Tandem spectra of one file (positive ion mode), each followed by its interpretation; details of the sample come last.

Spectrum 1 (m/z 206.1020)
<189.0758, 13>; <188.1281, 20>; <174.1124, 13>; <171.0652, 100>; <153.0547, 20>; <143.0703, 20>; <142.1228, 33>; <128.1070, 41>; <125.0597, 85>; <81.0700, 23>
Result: The ion is C8H16NO5+. Confidence 1.00. Observed at 0.5 min.
Annotated peaks: 81.0700 C6H9+; 125.0597 C7H9O2+ (CH7NO3 lost); 143.0703 C7H11O3+ (CH5NO2 lost); 153.0547 C8H9O3+ (2 H2O + NH3 lost); 171.0652 C8H11O4+ (H2O + NH3 lost); 189.0758 C8H13O5+ (NH3 lost)

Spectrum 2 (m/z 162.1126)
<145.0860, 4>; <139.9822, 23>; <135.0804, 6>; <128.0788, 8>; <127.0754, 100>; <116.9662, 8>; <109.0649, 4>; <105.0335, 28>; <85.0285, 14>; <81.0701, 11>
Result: C7H16NO3+; most likely C7H12O3 as [M+NH4]+. No structure assigned. Confidence 0.94. Observed at 0.6 min.
Annotated peaks: 81.0701 C6H9+ (CH7NO3 lost); 85.0285 C4H5O2+ (C3H11NO lost); 109.0649 C7H9O+ (2 H2O + NH3 lost); 127.0754 C7H11O2+ (H2O + NH3 lost); 145.0860 C7H13O3+ (NH3 lost)

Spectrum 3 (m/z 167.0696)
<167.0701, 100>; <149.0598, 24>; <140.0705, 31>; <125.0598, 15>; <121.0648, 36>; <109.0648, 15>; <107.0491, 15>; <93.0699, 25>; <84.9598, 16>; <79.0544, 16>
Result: The ion is C9H11O3+. May be an in-source fragment. Confidence 0.92. Observed at 0.6 min.
Annotated peaks: 79.0544 C6H7+ (C3H4O3 lost); 93.0699 C7H9+ (C2H2O3 lost); 107.0491 C7H7O+ (C2H4O2 lost); 109.0648 C7H9O+ (C2H2O2 lost); 121.0648 C8H9O+ (CH2O2 lost); 125.0598 C7H9O2+ (C2H2O lost); 149.0598 C9H9O2+ (H2O lost); 167.0701 precursor

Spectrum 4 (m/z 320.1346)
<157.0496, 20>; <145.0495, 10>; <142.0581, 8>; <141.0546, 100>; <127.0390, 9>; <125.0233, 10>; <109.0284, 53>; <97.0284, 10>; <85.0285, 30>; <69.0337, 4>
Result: C13H22NO8+; most likely C13H18O8 as [M+NH4]+. No structure assigned. Class: Organooxygen compounds. Confidence 1.00. Observed at 0.4 min.
Chance of each structure for C13H18O8 [M+NH4]+: Methoxybenzenediol + O-Hex, COc1cc(O)ccc1OC1OC(CO)C(O)C(O)C1O: 0.26; COc1cc(O)cc(OC2OC(CO)C(O)C(O)C2O)c1: 0.13; Tachioside, COc1cc(OC2OC(CO)C(O)C(O)C2O)ccc1O: 0.12; COc1ccc(O)c(OC2OC(CO)C(O)C(O)C2O)c1: 0.07; COc1c(O)cccc1OC1OC(CO)C(O)C(O)C1O: 0.06; none of these: 0.36
Annotated peaks: 69.0337 C4H5O+; 85.0285 C4H5O2+; 97.0284 C5H5O2+; 109.0284 C6H5O2+; 125.0233 C6H5O3+; 127.0390 C6H7O3+; 141.0546 C7H9O3+; 145.0495 C6H9O4+; 157.0496 C7H9O4+

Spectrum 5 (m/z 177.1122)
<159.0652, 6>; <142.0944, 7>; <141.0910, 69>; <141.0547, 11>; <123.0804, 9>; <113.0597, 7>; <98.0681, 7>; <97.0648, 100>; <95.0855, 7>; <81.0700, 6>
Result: C8H17O4+; most likely C8H16O4 as [M+H]+. No structure assigned. Confidence 0.96. Observed at 0.6 min.
Chance of each structure for C8H16O4 [M+H]+: CC(O)C1(O)CCC(O)OC1C (in silico): 0.08; 2,3-Dihydropyrenophorolic acid, CC(O)CCC(O)CCC(=O)O: 0.04; none of these: 0.88
Annotated peaks: 81.0700 C6H9+ (C2H8O4 lost); 95.0855 C7H11+ (CH6O4 lost); 97.0648 C6H9O+ (C2H8O3 lost); 113.0597 C6H9O2+ (C2H8O2 lost); 141.0910 C8H13O2+ (2 H2O lost)

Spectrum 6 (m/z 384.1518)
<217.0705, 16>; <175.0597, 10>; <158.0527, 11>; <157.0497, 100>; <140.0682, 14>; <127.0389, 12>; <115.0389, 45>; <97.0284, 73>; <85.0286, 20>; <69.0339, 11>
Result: C14H26NO11+; most likely C14H22O11 as [M+NH4]+. No structure assigned. Class: Organooxygen compounds. Confidence 0.98. Observed at 0.6 min.
Annotated peaks: 69.0339 C4H5O+; 85.0286 C4H5O2+; 97.0284 C5H5O2+; 115.0389 C5H7O3+; 127.0389 C6H7O3+; 157.0497 C7H9O4+; 175.0597 C7H11O5+; 217.0705 C9H13O6+

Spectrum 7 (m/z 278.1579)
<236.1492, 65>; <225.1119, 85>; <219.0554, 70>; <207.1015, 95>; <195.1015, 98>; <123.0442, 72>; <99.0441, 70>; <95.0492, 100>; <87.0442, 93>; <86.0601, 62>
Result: The ion is C12H24NO6+. Confidence 0.94. Observed at 0.6 min.
Annotated peaks: 87.0442 C4H7O2+; 95.0492 C6H7O+; 99.0441 C5H7O2+; 123.0442 C7H7O2+; 195.1015 C11H15O3+ (CH9NO3 lost); 207.1015 C12H15O3+ (H9NO3 lost); 225.1119 C12H17O4+ (2 H2O + NH3 lost); 236.1492 C10H22NO5+ (C2H2O lost)

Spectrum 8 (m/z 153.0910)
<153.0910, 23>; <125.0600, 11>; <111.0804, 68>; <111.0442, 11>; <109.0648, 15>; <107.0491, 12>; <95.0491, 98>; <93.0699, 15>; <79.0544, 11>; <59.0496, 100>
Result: The ion is C9H13O2+. Confidence 1.00. Observed at 0.6 min.
Annotated peaks: 59.0496 C3H7O+ (C6H6O lost); 79.0544 C6H7+ (C3H6O2 lost); 93.0699 C7H9+ (C2H4O2 lost); 95.0491 C6H7O+ (C3H6O lost); 107.0491 C7H7O+ (C2H6O lost); 109.0648 C7H9O+ (C2H4O lost); 111.0442 C6H7O2+ (C3H6 lost); 111.0804 C7H11O+ (C2H2O lost); 125.0600 C7H9O2+ (C2H4 lost); 153.0910 precursor

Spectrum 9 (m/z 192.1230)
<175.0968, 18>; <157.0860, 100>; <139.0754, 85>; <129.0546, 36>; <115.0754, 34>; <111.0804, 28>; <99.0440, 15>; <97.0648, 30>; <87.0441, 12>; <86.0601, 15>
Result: The ion is C8H18NO4+. Confidence 1.00. Observed at 0.5 min.
Annotated peaks: 87.0441 C4H7O2+; 97.0648 C6H9O+ (C2H9NO3 lost); 99.0440 C5H7O2+ (C3H11NO2 lost); 111.0804 C7H11O+ (CH7NO3 lost); 115.0754 C6H11O2+ (C2H7NO2 lost); 129.0546 C6H9O3+ (C2H9NO lost); 139.0754 C8H11O2+ (2 H2O + NH3 lost); 157.0860 C8H13O3+ (H2O + NH3 lost); 175.0968 C8H15O4+ (NH3 lost)

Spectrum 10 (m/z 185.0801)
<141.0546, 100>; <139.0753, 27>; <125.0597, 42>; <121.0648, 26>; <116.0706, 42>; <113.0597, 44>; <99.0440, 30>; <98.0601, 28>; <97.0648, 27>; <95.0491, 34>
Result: The ion is C9H13O4+. May be an in-source fragment. Confidence 0.99. Observed at 0.5 min.
Annotated peaks: 95.0491 C6H7O+ (C3H6O3 lost); 97.0648 C6H9O+ (C3H4O3 lost); 99.0440 C5H7O2+ (C4H6O2 lost); 113.0597 C6H9O2+ (C3H4O2 lost); 121.0648 C8H9O+ (CH2O2 + H2O lost); 125.0597 C7H9O2+ (C2H4O2 lost); 139.0753 C8H11O2+ (CH2O2 lost); 141.0546 C7H9O3+ (C2H4O lost)

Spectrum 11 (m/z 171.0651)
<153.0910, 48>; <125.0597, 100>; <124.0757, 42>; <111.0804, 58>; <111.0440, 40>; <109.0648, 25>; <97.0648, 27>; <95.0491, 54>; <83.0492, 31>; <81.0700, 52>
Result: The ion is C8H11O4+. Confidence 1.00. Observed at 0.6 min.
Annotated peaks: 81.0700 C6H9+ (C2H2O4 lost); 83.0492 C5H7O+ (C3H4O3 lost); 95.0491 C6H7O+ (C2H4O3 lost); 97.0648 C6H9O+ (C2H2O3 lost); 109.0648 C7H9O+ (CH2O3 lost); 111.0440 C6H7O2+ (C2H4O2 lost); 125.0597 C7H9O2+ (CH2O2 lost)

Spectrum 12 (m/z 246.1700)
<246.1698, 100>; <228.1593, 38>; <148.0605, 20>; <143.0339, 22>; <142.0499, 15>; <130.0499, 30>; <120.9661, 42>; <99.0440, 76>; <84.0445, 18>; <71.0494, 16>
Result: The ion is C12H24NO4+. Confidence 0.98. Observed at 0.5 min.
Annotated peaks: 71.0494 C4H7O+; 84.0445 C4H6NO+; 99.0440 C5H7O2+; 130.0499 C5H8NO3+; 148.0605 C5H10NO4+ (C7H14 lost); 228.1593 C12H22NO3+ (H2O lost); 246.1698 precursor

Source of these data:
Organism: Homo sapiens
MS platform: Q Exactive
Method: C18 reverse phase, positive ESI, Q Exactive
Extract: ethanol-water (9:1)
Time: day 2
Material: oral cavity swab
